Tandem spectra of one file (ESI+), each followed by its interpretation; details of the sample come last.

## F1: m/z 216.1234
above 30% of base peak:
97.0654 [C6H9O+] 111.0446 [C6H7O2+] 111.0810 [C7H11O+] 121.0289 [C7H5O2+ loss of C3H13NO2] 123.0808 [C8H11O+ loss of C2H7NO3] 128.9512 155.0705 [C8H11O3+ loss of C2H7NO] 173.0812 [C8H13O4+ loss of C2H5N]
5-30%:
59.0500 [C3H7O+] 69.0707 [C5H9+] 71.0499 [C4H7O+] 83.0862 [C6H11+] 89.0604 [C4H9O2+] 90.9483 95.0861 [C7H11+] 99.0446 [C5H7O2+] 99.0811 [C6H11O+] 101.0603 [C5H9O2+] 109.1016 [C8H13+] 111.1174 [C8H15+] 121.1015 [C9H13+ loss of CH5NO4] 122.0322 127.1119 [C8H15O+ loss of C2H3NO3] 137.0964 [C9H13O+ loss of CH5NO3] 139.0757 [C8H11O2+ loss of C2H7NO2] 139.1120 [C9H15O+ loss of CH3NO3] 141.0549 [C7H9O3+ loss of C3H9NO] 146.9617 151.1120 157.9663 161.0962 175.9761 179.1070 181.1228 198.1491 199.0967 [C10H15O4+ loss of NH3]
-> Ion C10H18NO4+, likely [M+NH4]+ of C10H14O4; structure open. Estimated probability 0.94. RT = 683 s

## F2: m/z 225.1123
above 30% of base peak:
89.0604 [C4H9O2+] 95.0863 [C7H11+] 97.0654 [C6H9O+] 99.0446 [C5H7O2+] 107.0861 [C8H11+] 109.0654 [C7H9O+] 109.1017 [C8H13+] 111.0446 [C6H7O2+] 113.0602 [C6H9O2+] 119.0860 [C9H11+] 121.1017 [C9H13+] 123.0809 [C8H11O+] 137.0965 [C9H13O+ loss of C3H4O3] 147.0807 [C10H11O+ loss of C2H6O3] 161.0964 [C11H13O+ loss of CH2O2 + H2O] 165.0913 [C10H13O2+ loss of C2H4O2] 167.0707 [C9H11O3+ loss of C3H6O] 179.1069 [C11H15O2+ loss of CH2O2] 198.0588 207.1021 [C12H15O3+ loss of H2O] 207.1384 225.1127 [precursor]
5-30%:
85.0292 [C4H5O2+] 111.0808 [C7H11O+] 123.1174 [C9H15+] 125.0603 [C7H9O2+] 133.1015 [C10H13+ loss of C2H4O4] 149.0600 [C9H9O2+ loss of C3H8O2] 149.0966 [C10H13O+ loss of C2H4O3] 161.1325 161.9700 165.1276 174.0223 183.1023 [C10H15O3+ loss of C2H2O] 189.0916 [C12H13O2+ loss of 2 H2O] 189.1276
-> The ion is C12H17O4+. Estimated probability 1.00. RT = 660 s

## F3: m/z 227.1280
above 30% of base peak:
99.0447 [C5H7O2+] 109.0654 [C7H9O+] 121.1017 [C9H13+] 123.0809 [C8H11O+] 149.0964 [C10H13O+ loss of C2H6O3] 163.1121 [C11H15O+ loss of CH2O2 + H2O] 167.1071 [C10H15O2+ loss of C2H4O2] 169.0862 [C9H13O3+ loss of C3H6O]
5-30%:
57.0344 [C3H5O+] 69.0707 [C5H9+] 71.0499 [C4H7O+] 81.0706 [C6H9+] 93.0706 [C7H9+] 95.0862 [C7H11+] 97.0655 [C6H9O+] 99.0811 [C6H11O+] 107.0861 [C8H11+] 109.1017 [C8H13+] 111.0446 [C6H7O2+] 111.0808 [C7H11O+] 113.0602 [C6H9O2+] 125.0601 [C7H9O2+] 125.0966 [C8H13O+] 127.0758 [C7H11O2+] 135.0807 [C9H11O+ loss of C3H8O3] 135.1171 [C10H15+ loss of C2H4O4] 139.0760 [C8H11O2+ loss of C4H8O2] 139.1122 [C9H15O+ loss of C3H4O3] 141.0011 141.0912 [C8H13O2+ loss of C4H6O2] 151.0758 [C9H11O2+ loss of C3H8O2] 153.1280 [C10H17O+ loss of C2H2O3] 181.1227 [C11H17O2+ loss of CH2O2] 191.1071 [C12H15O2+ loss of 2 H2O] 209.1174 [C12H17O3+ loss of H2O] 227.1279 [precursor]
-> Ion C12H19O4+, likely [M+H]+ of C12H18O4; structure open. Estimated probability 0.83. RT = 664 s

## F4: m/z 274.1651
above 30% of base peak:
97.0655 [C6H9O+] 101.0604 [C5H9O2+] 111.0446 [C6H7O2+] 111.0809 [C7H11O+] 113.0602 [C6H9O2+] 123.0809 [C8H11O+] 181.0864 [C10H13O3+ loss of C3H11NO2] 193.1226 [C12H17O2+ loss of CH7NO3] 211.1333 [C12H19O3+ loss of CH5NO2] 221.1178 [C13H17O3+ loss of 2 H2O + NH3] 229.0748 239.1281 [C13H19O4+ loss of H2O + NH3] 257.1385
5-30%:
57.0706 [C4H9+] 59.0500 [C3H7O+] 95.0862 [C7H11+] 99.0448 [C5H7O2+] 107.0862 [C8H11+] 109.0652 [C7H9O+] 109.1019 [C8H13+] 115.0760 [C6H11O2+] 121.1017 [C9H13+] 123.1172 [C9H15+] 125.0602 [C7H9O2+] 125.0966 [C8H13O+] 137.0968 [C9H13O+] 139.0758 [C8H11O2+] 147.1169 [C11H15+] 151.1118 [C10H15O+] 153.0909 [C9H13O2+] 169.0867 [C9H13O3+] 169.1224 [C10H17O2+] 175.1122 [C12H15O+ loss of CH9NO4] 179.1076 [C11H15O2+ loss of C2H9NO3] 203.1070 [C13H15O2+ loss of H9NO3] 247.0856
-> The ion is C13H24NO5+. Estimated probability 1.00. RT = 662 s

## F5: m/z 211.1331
above 30% of base peak:
107.0861 [C8H11+] 109.0653 [C7H9O+] 109.1017 [C8H13+] 123.0809 [C8H11O+ loss of C4H8O2] 123.1173 [C9H15+ loss of C3H4O3] 135.0808 [C9H11O+ loss of C3H8O2] 147.1172 [C11H15+ loss of CH2O2 + H2O] 151.1121 [C10H15O+ loss of C2H4O2] 153.0914 [C9H13O2+ loss of C3H6O] 175.1122 [C12H15O+ loss of 2 H2O] 177.1278 193.1228 [C12H17O2+ loss of H2O]
5-30%:
59.0500 [C3H7O+] 81.0707 [C6H9+] 83.0499 [C5H7O+] 85.0655 [C5H9O+] 88.0223 93.0706 [C7H9+] 95.0862 [C7H11+] 97.0655 [C6H9O+] 105.0342 [C7H5O+] 111.0810 [C7H11O+] 113.0602 [C6H9O2+ loss of C6H10O] 119.0861 [C9H11+ loss of C3H8O3] 121.1018 [C9H13+ loss of C3H6O3] 125.0965 [C8H13O+ loss of C4H6O2] 133.1016 [C10H13+ loss of C2H6O3] 137.0604 [C8H9O2+ loss of C4H10O] 137.0963 [C9H13O+ loss of C3H6O2] 149.0602 [C9H9O2+ loss of C3H10O] 151.0759 [C9H11O2+ loss of C3H8O] 153.0550 [C8H9O3+ loss of C4H10] 165.0914 [C10H13O2+ loss of C2H6O] 165.1277 [C11H17O+ loss of CH2O2] 169.0863 [C9H13O3+ loss of C3H6] 211.1333 [precursor]
-> The ion is C12H19O3+. Estimated probability 1.00. Co-elutes with F4, which gives this ion as a fragment: possibly formed in the source. RT = 660 s

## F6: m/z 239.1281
above 30% of base peak:
88.0222 121.1017 [C9H13+] 123.0809 [C8H11O+] 129.0703 [C10H9+] 139.0757 [C8H11O2+] 161.0965 [C11H13O+ loss of C2H6O3] 163.0757 [C10H11O2+ loss of C3H8O2] 179.1071 [C11H15O2+ loss of C2H4O2] 181.0863 [C10H13O3+ loss of C3H6O]
5-30%:
57.0708 [C4H9+] 59.0500 [C3H7O+] 93.0706 [C7H9+] 95.0862 [C7H11+] 97.0656 [C6H9O+] 99.0448 [C5H7O2+] 101.0606 [C5H9O2+] 105.0341 [C7H5O+] 107.0861 [C8H11+] 109.0653 [C7H9O+] 109.1018 [C8H13+] 111.0447 [C6H7O2+] 113.0603 [C6H9O2+] 119.0861 [C9H11+] 122.0099 123.1172 [C9H15+] 133.1015 [C10H13+] 137.0964 [C9H13O+] 141.0915 [C8H13O2+ loss of C5H6O2] 142.0783 [C11H10+•] 151.1122 [C10H15O+ loss of C3H4O3] 157.1014 [C12H13+ loss of CH6O4] 163.1120 [C11H15O+ loss of C2H4O3] 175.1122 [C12H15O+ loss of CH2O2 + H2O] 193.1225 [C12H17O2+ loss of CH2O2] 203.1073 [C13H15O2+ loss of 2 H2O] 221.1176 [C13H17O3+ loss of H2O]
-> The ion is C13H19O4+. Estimated probability 0.97. RT = 667 s

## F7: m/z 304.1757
above 30% of base peak:
84.9604 88.0222 95.0863 [C7H11+] 97.0655 [C6H9O+] 99.0448 [C5H7O2+] 99.0811 [C6H11O+] 101.0604 [C5H9O2+] 109.0654 [C7H9O+] 109.1017 [C8H13+] 111.0810 [C7H11O+] 113.0602 [C6H9O2+] 115.0759 [C6H11O2+] 121.1017 [C9H13+] 123.0809 [C8H11O+] 125.0965 [C8H13O+] 161.0964 [C11H13O+] 169.0864 [C9H13O3+] 184.1144 208.8830
5-30%:
57.0708 [C4H9+] 59.0500 [C3H7O+] 69.0708 [C5H9+] 81.0705 [C6H9+] 93.0706 [C7H9+] 107.0861 [C8H11+] 111.0446 [C6H7O2+] 111.1173 [C8H15+] 127.0757 [C7H11O2+] 137.0963 [C9H13O+] 139.1122 [C9H15O+] 141.0914 [C8H13O2+] 143.0708 [C7H11O3+] 151.0759 [C9H11O2+] 153.0911 [C9H13O2+] 167.1073 [C10H15O2+] 226.8939
-> Ion C14H26NO6+, likely [M+NH4]+ of C14H22O6; structure open. Estimated probability 0.94. RT = 686 s

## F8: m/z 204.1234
above 30% of base peak:
99.0811 [C6H11O+] 127.0758 [C7H11O2+ loss of C2H7NO2]
5-30%:
62.9907 69.0707 [C5H9+] 81.0706 [C6H9+] 83.0499 [C5H7O+] 83.0862 [C6H11+] 95.0862 [C7H11+] 105.0378 107.0861 [C8H11+ loss of CH7NO4] 109.0654 [C7H9O+ loss of C2H9NO3] 109.1018 [C8H13+ loss of CH5NO4] 111.0446 [C6H7O2+ loss of C3H11NO2] 113.0602 [C6H9O2+ loss of C3H9NO2] 121.1017 123.0809 [C8H11O+ loss of CH7NO3] 123.1172 128.9512 130.9622 141.0914 [C8H13O2+ loss of CH5NO2] 145.0652 145.0864 [C7H13O3+ loss of C2H5NO] 146.9618 149.0237 151.1120 159.1171 161.0966 163.9406 168.1104 169.0863 [C9H13O3+ loss of H2O + NH3] 169.1231 173.1176 176.0202 181.9512 187.0973 [C9H15O4+ loss of NH3] 187.1489
-> The ion is C9H18NO4+. Estimated probability 0.99. RT = 666 s

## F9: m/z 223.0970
above 30% of base peak:
149.0237 [C8H5O3+ loss of C4H10O] 177.0552 [C10H9O3+ loss of C2H6O]
5-30%:
95.0862 [C7H11+] 97.0655 [C6H9O+] 107.0861 [C8H11+] 111.0446 [C6H7O2+] 111.0810 [C7H11O+] 113.0602 [C6H9O2+] 121.1017 [C9H13+] 123.0808 [C8H11O+] 149.0964 [C10H13O+ loss of C2H2O3] 150.0271 159.1171 161.0964 [C11H13O+ loss of CH2O3] 163.1121 165.0913 [C10H13O2+ loss of C2H2O2] 177.0906 177.1277 181.0864 [C10H13O3+ loss of C2H2O] 200.0602 205.0865 [C12H13O3+ loss of H2O] 205.1226 223.0960 [precursor]
below 5%:
57.0708 [C4H9+] 73.0657 [C4H9O+] 89.0603 109.0653 [C7H9O+] 109.1016 119.0860 [C9H11+] 135.0807 [C9H11O+ loss of C3H4O3] 135.1171 [C10H15+ loss of C2O4] 145.0653 163.0756 [C10H11O2+ loss of C2H4O2] 165.1281 187.1123 187.1484
-> The ion is C12H15O4+. Estimated probability 1.00. RT = 676 s

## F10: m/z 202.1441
above 30% of base peak:
69.0707 [C5H9+] 121.1016 [C9H13+ loss of CH7NO3] 125.0965 [C8H13O+ loss of C2H7NO2] 139.1121 [C9H15O+ loss of CH5NO2] 143.0706 [C7H11O3+ loss of C3H9N] 149.1328 161.0124 167.1070 [C10H15O2+ loss of H2O + NH3] 185.1176 [C10H17O3+ loss of NH3]
5-30%:
56.9656 57.0707 [C4H9+] 81.0706 [C6H9+] 83.0862 [C6H11+] 84.9604 93.0706 [C7H9+] 95.0862 [C7H11+] 97.0655 [C6H9O+] 107.0861 [C8H11+ loss of C2H9NO3] 109.0651 [C7H9O+ loss of C3H11NO2] 109.1018 [C8H13+ loss of C2H7NO3] 111.0446 [C6H7O2+ loss of C4H13NO] 111.0809 [C7H11O+ loss of C3H9NO2] 123.0812 [C8H11O+ loss of C2H9NO2] 123.1172 [C9H15+ loss of CH5NO3] 125.0602 [C7H9O2+ loss of C3H11NO] 128.9512 133.0176 148.0188 149.0965 [C10H13O+ loss of 2 H2O + NH3] 153.0551 167.0708 167.1433 174.0915 179.0231 185.0815 194.0577
-> Ion C10H20NO3+, likely [M+NH4]+ of C10H16O3; structure open. Estimated probability 0.98. RT = 674 s

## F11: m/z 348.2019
above 30% of base peak:
95.0862 [C7H11+] 97.0654 [C6H9O+] 99.0447 [C5H7O2+] 99.0811 [C6H11O+] 101.0603 [C5H9O2+] 111.0810 [C7H11O+] 113.0602 [C6H9O2+] 115.0759 [C6H11O2+] 123.0809 [C8H11O+]
5-30%:
57.0707 [C4H9+] 59.0501 [C3H7O+] 69.0707 [C5H9+] 70.0659 81.0706 [C6H9+] 83.0863 [C6H11+] 85.0293 [C4H5O2+] 88.0221 93.0706 [C7H9+] 107.0861 [C8H11+] 109.0654 [C7H9O+] 109.1017 [C8H13+] 111.0447 [C6H7O2+] 119.0860 [C9H11+] 121.1018 [C9H13+] 125.0601 [C7H9O2+] 125.0965 [C8H13O+] 127.0755 [C7H11O2+] 137.0965 [C9H13O+] 139.0756 [C8H11O2+] 141.0913 [C8H13O2+] 149.0237 [C8H5O3+] 153.0911 [C9H13O2+] 155.1073 [C9H15O2+] 161.0963 [C11H13O+] 169.0864 [C9H13O3+] 186.0919 [C12H12NO+]
-> The ion is C16H30NO7+. Estimated probability 0.93. RT = 675 s

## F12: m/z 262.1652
above 30% of base peak:
99.0811 [C6H11O+] 113.0602 [C6H9O2+] 127.0758 [C7H11O2+]
5-30%:
57.0343 [C3H5O+] 59.0498 [C3H7O+] 81.0705 [C6H9+] 83.0862 [C6H11+] 84.9602 88.0223 95.0861 [C7H11+] 97.0655 [C6H9O+] 99.0447 [C5H7O2+] 103.0395 [C4H7O3+] 107.0863 [C8H11+] 109.0655 [C7H9O+] 111.0445 [C6H7O2+] 111.0809 [C7H11O+] 121.1019 [C9H13+] 123.0810 [C8H11O+] 123.1172 [C9H15+] 125.0961 [C8H13O+] 153.0910 [C9H13O2+] 161.0961 [C11H13O+] 167.1074 [C10H15O2+ loss of C2H9NO3] 171.1030 181.1225 [C11H17O2+ loss of CH7NO3] 181.1588 191.1066 227.1283 [C12H19O4+ loss of H2O + NH3]
below 5%:
69.0704 [C5H9+] 85.0653 [C5H9O+] 101.0601 [C5H9O2+] 109.1015 [C8H13+] 125.0602 [C7H9O2+] 139.0753 [C8H11O2+] 139.1119 [C9H15O+]
-> Ion C12H24NO5+, likely [M+NH4]+ of C12H20O5; structure open. Estimated probability 0.94. RT = 677 s

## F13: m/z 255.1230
above 30% of base peak:
57.0708 [C4H9+] 97.0655 [C6H9O+] 123.0809 [C8H11O+] 137.0965 [C9H13O+] 139.0757 [C8H11O2+] 174.1493 179.1071 [C11H15O2+ loss of C2H4O3] 181.0863 [C10H13O3+ loss of C3H6O2]
5-30%:
88.0223 95.0862 [C7H11+] 99.0447 [C5H7O2+] 101.0604 [C5H9O2+] 107.0861 [C8H11+] 109.0654 [C7H9O+] 109.1018 [C8H13+] 111.0446 [C6H7O2+] 111.0809 [C7H11O+] 113.0602 [C6H9O2+] 119.0860 [C9H11+] 121.1017 [C9H13+] 141.0914 [C8H13O2+] 159.1173 [C12H15+ loss of CH4O5] 161.0965 [C11H13O+ loss of C2H6O4] 163.0757 [C10H11O2+ loss of C3H8O3] 167.9940 168.9972 169.9897 177.0914 [C11H13O2+ loss of C2H6O3] 177.1279 [C12H17O+ loss of CH2O4] 179.0714 [C10H11O3+ loss of C3H8O2] 191.1070 [C12H15O2+ loss of CH2O2 + H2O] 195.1020 [C11H15O3+ loss of C2H4O2] 197.1182 [C11H17O3+ loss of C2H2O2] 213.9232 219.1024 [C13H15O3+ loss of 2 H2O] 219.1379
-> The ion is C13H19O5+. Estimated probability 0.99. RT = 668 s

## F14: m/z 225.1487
above 30% of base peak:
89.0604 95.0862 [C7H11+] 97.0654 [C6H9O+] 107.0861 [C8H11+] 109.0652 [C7H9O+] 109.1017 [C8H13+] 111.0446 [C6H7O2+] 113.0602 [C6H9O2+] 121.1017 [C9H13+] 123.0809 [C8H11O+] 137.0964 [C9H13O+ loss of C4H8O2] 147.0807 [C10H11O+ loss of C3H10O2] 161.0964 [C11H13O+ loss of C2H8O2] 165.0913 [C10H13O2+ loss of C3H8O] 167.0705 [C9H11O3+ loss of C4H10] 179.1069 [C11H15O2+ loss of C2H6O] 198.0587 207.1022 207.1383 [C13H19O2+ loss of H2O]
5-30%:
81.0706 [C6H9+] 85.0291 [C4H5O2+] 99.0447 [C5H7O2+] 105.0339 [C7H5O+] 111.0809 [C7H11O+] 119.0860 [C9H11+] 123.1171 [C9H15+] 125.0601 [C7H9O2+] 133.1015 [C10H13+ loss of C3H8O3] 149.0601 149.0963 [C10H13O+ loss of C3H8O2] 161.9699 165.1278 [C11H17O+ loss of C2H4O2] 174.0222 183.1019 [C10H15O3+ loss of C3H6] 189.0916 189.1278 [C13H17O+ loss of 2 H2O]
-> The ion is C13H21O3+. Estimated probability 1.00. RT = 660 s

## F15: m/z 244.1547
above 30% of base peak:
121.1017 [C9H13+] 123.0809 [C8H11O+] 149.0965 [C10H13O+ loss of C2H9NO3] 167.1071 [C10H15O2+ loss of C2H7NO2]
5-30%:
69.0707 [C5H9+] 93.0706 [C7H9+] 95.0862 [C7H11+] 97.0656 [C6H9O+] 99.0448 [C5H7O2+] 107.0861 [C8H11+] 109.0654 [C7H9O+] 111.0811 [C7H11O+] 113.0602 [C6H9O2+] 122.1055 124.0842 125.0964 [C8H13O+] 135.0809 [C9H11O+] 135.1169 [C10H15+] 139.1122 [C9H15O+] 153.1280 [C10H17O+ loss of C2H5NO3] 163.1122 [C11H15O+ loss of CH7NO3] 168.1102 169.0865 [C9H13O3+ loss of C3H9NO] 181.1226 [C11H17O2+ loss of CH5NO2] 185.1175 [C10H17O3+ loss of C2H5NO] 191.1069 [C12H15O2+ loss of 2 H2O + NH3] 209.1180 [C12H17O3+ loss of H2O + NH3] 227.1281 [C12H19O4+ loss of NH3]
below 5%:
81.0707 109.1017 111.1175 125.0606 127.0757 137.0965 150.1000 167.0701
-> The ion is C12H22NO4+. Estimated probability 1.00. RT = 671 s

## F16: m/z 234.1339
above 30% of base peak:
173.0814 [C8H13O4+ loss of C2H7NO] 217.1073 [C10H17O5+ loss of NH3]
5-30%:
57.0708 [C4H9+] 59.0500 [C3H7O+] 69.0707 [C5H9+] 89.0604 [C4H9O2+] 95.0862 [C7H11+] 97.0655 [C6H9O+] 99.0446 [C5H7O2+] 99.0811 [C6H11O+] 101.0604 [C5H9O2+] 107.0862 [C8H11+] 109.1018 [C8H13+] 111.0446 [C6H7O2+] 113.0602 [C6H9O2+] 121.1018 [C9H13+] 123.0811 [C8H11O+] 123.1173 [C9H15+] 129.0551 [C6H9O3+] 155.0707 [C8H11O3+ loss of C2H9NO2] 163.1487 164.9721 170.0605 170.0966 174.0927 175.1119 186.0918 197.1328 199.0969 [C10H15O4+ loss of H2O + NH3] 206.0638 210.9903 217.0837 218.1107 229.0746
below 5%:
83.0862 [C6H11+] 111.1175 [C8H15+]
-> Ion C10H20NO5+, likely [M+NH4]+ of C10H16O5; structure open. Estimated probability 0.98. RT = 665 s.
Candidates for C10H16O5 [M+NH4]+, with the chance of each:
- 0.24 Lactone G (AA-DEG), O=C1CCCCC(=O)OCCOCCO1
- 0.09 CC1OC2OC(C)C3OC(C)OC3C2O1
- 0.06 CC1OC2OC3C(C)OC(C)OC3C2O1
- 0.03 CC1OCC(C2CC3OC(C)OC3O2)O1
- 0.58 not listed

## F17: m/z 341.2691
above 30% of base peak:
57.0708 [C4H9+] 99.0083 [C4H3O3+] 117.0188 [C4H5O4+]
5-30%:
58.0742 59.0500 [C3H7O+] 71.0864 [C5H11+] 81.0707 [C6H9+] 88.0223 93.0705 [C7H9+] 95.0862 [C7H11+] 97.0655 [C6H9O+] 99.0448 [C5H7O2+] 101.0604 [C5H9O2+] 107.0861 [C8H11+] 109.0654 [C7H9O+] 109.1019 [C8H13+] 111.0446 [C6H7O2+] 111.0810 [C7H11O+] 113.0602 [C6H9O2+] 115.0758 [C6H11O2+] 121.1017 [C9H13+] 123.0808 [C8H11O+] 125.0603 [C7H9O2+] 127.0760 [C7H11O2+] 137.0961 [C9H13O+] 139.0760 [C8H11O2+] 153.0914 [C9H13O2+] 169.0872 [C9H13O3+] 170.0971 171.1044 172.0761 174.0923 179.1068 [C11H15O2+] 186.0918 323.0163 326.0757
-> Ion C20H37O4+, likely [M+H]+ of C20H36O4; structure open. Estimated probability 0.99. RT = 671 s

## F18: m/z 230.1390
above 30% of base peak:
83.0863 [C6H11+] 85.0655 [C5H9O+] 95.0862 [C7H11+] 107.0861 [C8H11+] 109.0653 [C7H9O+] 111.0810 [C7H11O+] 113.0602 [C6H9O2+] 123.0809 [C8H11O+] 123.1173 [C9H15+] 125.0966 [C8H13O+] 135.0808 [C9H11O+ loss of C2H9NO3] 153.0913 [C9H13O2+ loss of C2H7NO2] 175.1120 177.0916 [C11H13O2+ loss of 2 H2O + NH3] 193.1228 195.1020 [C11H15O3+ loss of H2O + NH3]
5-30%:
69.0707 [C5H9+] 81.0706 [C6H9+] 97.0655 [C6H9O+] 99.0446 [C5H7O2+] 101.0604 [C5H9O2+] 109.1018 [C8H13+] 111.0447 [C6H7O2+] 121.1017 [C9H13+] 136.0839 137.0603 [C8H9O2+ loss of C3H11NO2] 137.0963 [C9H13O+ loss of C2H7NO3] 143.1069 [C8H15O2+ loss of C3H5NO2] 147.1171 149.1330 151.1121 [C10H15O+ loss of CH5NO3] 153.1276 [C10H17O+ loss of CH3NO3] 155.1071 [C9H15O2+ loss of C2H5NO2] 165.1278 167.1068 [C10H15O2+ loss of CH5NO2] 213.1128 [C11H17O4+ loss of NH3]
-> Ion C11H20NO4+, likely [M+NH4]+ of C11H16O4; structure open. Estimated probability 0.98. RT = 665 s

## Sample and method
Source given for the study: environmental samples
Method: amino acid targeted analysis
Material: fracking fluid
Data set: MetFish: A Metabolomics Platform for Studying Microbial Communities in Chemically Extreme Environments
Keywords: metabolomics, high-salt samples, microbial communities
